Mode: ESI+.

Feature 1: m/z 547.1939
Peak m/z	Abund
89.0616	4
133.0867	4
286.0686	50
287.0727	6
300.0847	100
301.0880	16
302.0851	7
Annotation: No confident match or formula. Observed at 0.5 min.

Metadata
Source: Euphorbia platyclada
Mass spectrometer: Maxis II q-TOF
Study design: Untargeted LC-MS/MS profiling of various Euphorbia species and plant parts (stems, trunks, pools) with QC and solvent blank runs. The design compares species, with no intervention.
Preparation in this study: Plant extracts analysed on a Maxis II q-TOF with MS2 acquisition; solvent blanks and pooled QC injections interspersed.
Material: stem
Study: Various plant parts
Repository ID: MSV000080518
